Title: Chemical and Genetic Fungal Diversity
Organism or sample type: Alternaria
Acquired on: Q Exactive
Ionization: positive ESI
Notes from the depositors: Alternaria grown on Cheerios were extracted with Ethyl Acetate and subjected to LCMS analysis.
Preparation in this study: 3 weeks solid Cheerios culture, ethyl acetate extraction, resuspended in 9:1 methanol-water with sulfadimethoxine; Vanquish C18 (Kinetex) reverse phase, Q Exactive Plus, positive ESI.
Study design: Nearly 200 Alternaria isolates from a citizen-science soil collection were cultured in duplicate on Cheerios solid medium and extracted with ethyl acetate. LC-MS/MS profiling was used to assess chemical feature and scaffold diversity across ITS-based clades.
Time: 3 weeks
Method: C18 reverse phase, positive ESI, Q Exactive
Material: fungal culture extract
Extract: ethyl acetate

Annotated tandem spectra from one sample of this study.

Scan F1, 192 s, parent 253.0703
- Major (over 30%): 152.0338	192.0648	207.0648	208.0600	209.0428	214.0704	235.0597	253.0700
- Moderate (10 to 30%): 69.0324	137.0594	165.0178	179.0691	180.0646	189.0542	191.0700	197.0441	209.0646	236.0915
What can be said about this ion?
Ion formula C12H13O6+; adduct and structure open.
Peak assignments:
  m/z 69.0324 C4H5O+
  m/z 137.0594 C8H9O2+
  m/z 165.0178 C8H5O4+ (loss of C4H8O2)
  m/z 179.0691 C10H11O3+ (loss of C2H2O3)
  m/z 189.0542 C11H9O3+ (loss of CH2O2 + H2O)
  m/z 191.0700 C11H11O3+ (loss of CH2O3)
  m/z 197.0441 C9H9O5+ (loss of C3H4O)
  m/z 207.0648 C11H11O4+ (loss of CH2O2)
  m/z 235.0597 C12H11O5+ (loss of H2O)
  m/z 253.0700 C12H13O6+ (precursor)

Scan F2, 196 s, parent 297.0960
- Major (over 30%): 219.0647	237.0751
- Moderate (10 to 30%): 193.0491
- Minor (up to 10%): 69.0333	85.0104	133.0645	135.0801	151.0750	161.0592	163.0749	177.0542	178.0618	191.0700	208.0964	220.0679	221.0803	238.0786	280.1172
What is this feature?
Ion C14H17O7+, likely [M+H]+ of C14H16O7; structure open.
Peak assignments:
  m/z 161.0592 C10H9O2+
  m/z 163.0749 C10H11O2+
  m/z 177.0542 C10H9O3+
  m/z 191.0700 C11H11O3+
  m/z 193.0491 C10H9O4+
  m/z 219.0647 C12H11O4+ (loss of C2H6O3)
  m/z 221.0803 C12H13O4+ (loss of C2H4O3)
  m/z 237.0751 C12H13O5+ (loss of C2H4O2)

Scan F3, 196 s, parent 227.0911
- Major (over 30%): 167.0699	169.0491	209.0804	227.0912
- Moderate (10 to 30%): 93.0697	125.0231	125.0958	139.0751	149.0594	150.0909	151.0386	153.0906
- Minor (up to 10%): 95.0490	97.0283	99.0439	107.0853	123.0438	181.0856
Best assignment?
Ion C11H15O5+, likely [M+H]+ of C11H14O5; structure open.
Peak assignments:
  m/z 93.0697 C7H9+
  m/z 95.0490 C6H7O+
  m/z 97.0283 C5H5O2+
  m/z 99.0439 C5H7O2+
  m/z 107.0853 C8H11+
  m/z 123.0438 C7H7O2+
  m/z 125.0231 C6H5O3+
  m/z 125.0958 C8H13O+
  m/z 139.0751 C8H11O2+ (loss of C3H4O3)
  m/z 149.0594 C9H9O2+ (loss of C2H6O3)
  m/z 151.0386 C8H7O3+ (loss of C3H8O2)
  m/z 153.0906 C9H13O2+ (loss of C2H2O3)
  m/z 167.0699 C9H11O3+ (loss of C2H4O2)
  m/z 169.0491 C8H9O4+ (loss of C3H6O)
  m/z 181.0856 C10H13O3+ (loss of CH2O2)
  m/z 209.0804 C11H13O4+ (loss of H2O)
  m/z 227.0912 C11H15O5+ (precursor)

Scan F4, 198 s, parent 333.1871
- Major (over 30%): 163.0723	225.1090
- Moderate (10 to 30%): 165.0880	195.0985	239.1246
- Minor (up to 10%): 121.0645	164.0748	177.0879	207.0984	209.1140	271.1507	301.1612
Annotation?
Ion C12H25N6O5+, likely [M+H]+ of C12H24N6O5; structure open.
Candidates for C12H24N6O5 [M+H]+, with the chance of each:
  0.47 COCN(COC)c1nc(NCO)nc(N(COC)COC)n1
  0.30 COCNc1nc(N(CO)COC)nc(N(COC)COC)n1
  0.23 other
Peak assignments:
  m/z 121.0645 C8H9O+
  m/z 163.0723 C6H7N6+
  m/z 165.0880 C6H9N6+
  m/z 177.0879 C7H9N6+
  m/z 239.1246 C9H15N6O2+ (loss of C3H10O3)

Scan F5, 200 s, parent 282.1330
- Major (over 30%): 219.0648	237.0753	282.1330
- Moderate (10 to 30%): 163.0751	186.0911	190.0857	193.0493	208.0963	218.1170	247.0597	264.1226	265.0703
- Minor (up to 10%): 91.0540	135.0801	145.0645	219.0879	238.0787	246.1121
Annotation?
Ion C14H20NO5+, likely [M+H]+ of C14H19NO5; structure open.
Peak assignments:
  m/z 91.0540 C7H7+
  m/z 135.0801 C9H11O+
  m/z 145.0645 C10H9O+
  m/z 163.0751 C10H11O2+
  m/z 186.0911 C12H12NO+ (loss of C2H8O4)
  m/z 190.0857 C11H12NO2+ (loss of C3H8O3)
  m/z 193.0493 C10H9O4+ (loss of C4H11NO)
  m/z 208.0963 C11H14NO3+ (loss of C3H6O2)
  m/z 218.1170 C13H16NO2+ (loss of CH2O2 + H2O)
  m/z 219.0648 C12H11O4+ (loss of C2H9NO)
  m/z 237.0753 C12H13O5+ (loss of C2H7N)
  m/z 246.1121 C14H16NO3+ (loss of 2 H2O)
  m/z 264.1226 C14H18NO4+ (loss of H2O)
  m/z 282.1330 C14H20NO5+ (precursor)

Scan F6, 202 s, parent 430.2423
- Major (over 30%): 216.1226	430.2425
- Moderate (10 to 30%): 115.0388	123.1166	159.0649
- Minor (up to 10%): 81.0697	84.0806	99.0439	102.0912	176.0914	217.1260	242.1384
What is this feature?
Ion formula C21H36NO8+; adduct and structure open. Likely class: Carboxylic acids and derivatives.
Peak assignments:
  m/z 81.0697 C6H9+
  m/z 84.0806 C5H10N+
  m/z 102.0912 C5H12NO+
  m/z 115.0388 C5H7O3+
  m/z 123.1166 C9H15+
  m/z 159.0649 C7H11O4+
  m/z 176.0914 C7H14NO4+
  m/z 216.1226 C10H18NO4+
  m/z 242.1384 C12H20NO4+
  m/z 430.2425 C21H36NO8+ (precursor)

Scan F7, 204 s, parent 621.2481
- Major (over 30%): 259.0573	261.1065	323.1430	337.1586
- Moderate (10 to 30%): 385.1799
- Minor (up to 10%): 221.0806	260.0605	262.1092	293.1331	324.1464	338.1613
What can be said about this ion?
Unknown.

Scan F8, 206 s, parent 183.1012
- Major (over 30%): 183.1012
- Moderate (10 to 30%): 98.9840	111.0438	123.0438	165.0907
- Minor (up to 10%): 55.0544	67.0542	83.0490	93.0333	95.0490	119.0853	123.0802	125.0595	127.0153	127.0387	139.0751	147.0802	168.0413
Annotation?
Ion formula C10H15O3+; adduct and structure open.
Peak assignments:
  m/z 55.0544 C4H7+
  m/z 67.0542 C5H7+
  m/z 83.0490 C5H7O+
  m/z 93.0333 C6H5O+ (loss of C4H10O2)
  m/z 95.0490 C6H7O+ (loss of C4H8O2)
  m/z 111.0438 C6H7O2+ (loss of C4H8O)
  m/z 119.0853 C9H11+ (loss of CH2O2 + H2O)
  m/z 123.0438 C7H7O2+ (loss of C3H8O)
  m/z 123.0802 C8H11O+ (loss of C2H4O2)
  m/z 125.0595 C7H9O2+ (loss of C3H6O)
  m/z 127.0387 C6H7O3+ (loss of C4H8)
  m/z 139.0751 C8H11O2+ (loss of C2H4O)
  m/z 147.0802 C10H11O+ (loss of 2 H2O)
  m/z 165.0907 C10H13O2+ (loss of H2O)
  m/z 183.1012 C10H15O3+ (precursor)

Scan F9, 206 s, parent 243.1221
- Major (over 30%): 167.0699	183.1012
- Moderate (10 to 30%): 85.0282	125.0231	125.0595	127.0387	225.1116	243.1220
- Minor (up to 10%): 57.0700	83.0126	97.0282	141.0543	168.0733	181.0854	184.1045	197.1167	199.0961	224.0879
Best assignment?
Ion C12H19O5+, likely [M+H]+ of C12H18O5; structure open.
Peak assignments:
  m/z 57.0700 C4H9+
  m/z 85.0282 C4H5O2+
  m/z 125.0231 C6H5O3+
  m/z 125.0595 C7H9O2+
  m/z 127.0387 C6H7O3+
  m/z 167.0699 C9H11O3+ (loss of C3H8O2)
  m/z 183.1012 C10H15O3+ (loss of C2H4O2)
  m/z 197.1167 C11H17O3+ (loss of CH2O2)
  m/z 225.1116 C12H17O4+ (loss of H2O)
  m/z 243.1220 C12H19O5+ (precursor)

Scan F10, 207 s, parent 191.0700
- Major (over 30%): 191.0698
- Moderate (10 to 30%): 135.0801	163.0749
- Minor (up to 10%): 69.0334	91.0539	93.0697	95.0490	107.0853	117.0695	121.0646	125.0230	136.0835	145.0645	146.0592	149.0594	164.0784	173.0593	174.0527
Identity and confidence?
Ion formula C11H11O3+; adduct and structure open.
Peak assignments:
  m/z 69.0334 C4H5O+
  m/z 107.0853 C8H11+ (loss of C3O3)
  m/z 117.0695 C9H9+ (loss of C2H2O3)
  m/z 121.0646 C8H9O+ (loss of C3H2O2)
  m/z 135.0801 C9H11O+ (loss of C2O2)
  m/z 145.0645 C10H9O+ (loss of CH2O2)
  m/z 149.0594 C9H9O2+ (loss of C2H2O)
  m/z 163.0749 C10H11O2+ (loss of CO)
  m/z 173.0593 C11H9O2+ (loss of H2O)
  m/z 191.0698 C11H11O3+ (precursor)

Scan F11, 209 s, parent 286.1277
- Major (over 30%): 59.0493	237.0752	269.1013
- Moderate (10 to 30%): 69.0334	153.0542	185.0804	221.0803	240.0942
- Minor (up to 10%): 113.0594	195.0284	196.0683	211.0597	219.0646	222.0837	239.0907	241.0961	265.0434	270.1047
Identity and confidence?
Ion C13H20NO6+, likely [M+NH4]+ of C13H16O6; structure open.
Candidates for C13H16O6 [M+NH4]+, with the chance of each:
  0.43 COC(C)Cc1cc2c(c(=O)o1)C(=O)C(O)C(C)O2
  0.12 9,10-epoxy-3-methoxy-3-epiradicinol, COC1c2c(cc(C3OC3C)oc2=O)OC(C)C1O
  0.45 other
Peak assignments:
  m/z 59.0493 C3H7O+
  m/z 69.0334 C4H5O+
  m/z 153.0542 C8H9O3+
  m/z 185.0804 C9H13O4+
  m/z 211.0597 C10H11O5+ (loss of C3H9NO)
  m/z 219.0646 C12H11O4+ (loss of CH9NO2)
  m/z 221.0803 C12H13O4+ (loss of CH7NO2)
  m/z 237.0752 C12H13O5+ (loss of CH7NO)
  m/z 239.0907 C12H15O5+ (loss of CH5NO)
  m/z 269.1013 C13H17O6+ (loss of NH3)

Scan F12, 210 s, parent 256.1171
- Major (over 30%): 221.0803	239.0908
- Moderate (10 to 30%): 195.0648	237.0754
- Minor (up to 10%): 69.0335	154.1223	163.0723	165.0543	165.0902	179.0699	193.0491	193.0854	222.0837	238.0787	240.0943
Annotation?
Ion C12H18NO5+, likely [M+NH4]+ of C12H14O5; structure open.
Peak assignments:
  m/z 179.0699 C10H11O3+ (loss of C2H7NO2)
  m/z 193.0854 C11H13O3+ (loss of CH5NO2)
  m/z 195.0648 C10H11O4+ (loss of C2H7NO)
  m/z 221.0803 C12H13O4+ (loss of H2O + NH3)
  m/z 239.0908 C12H15O5+ (loss of NH3)
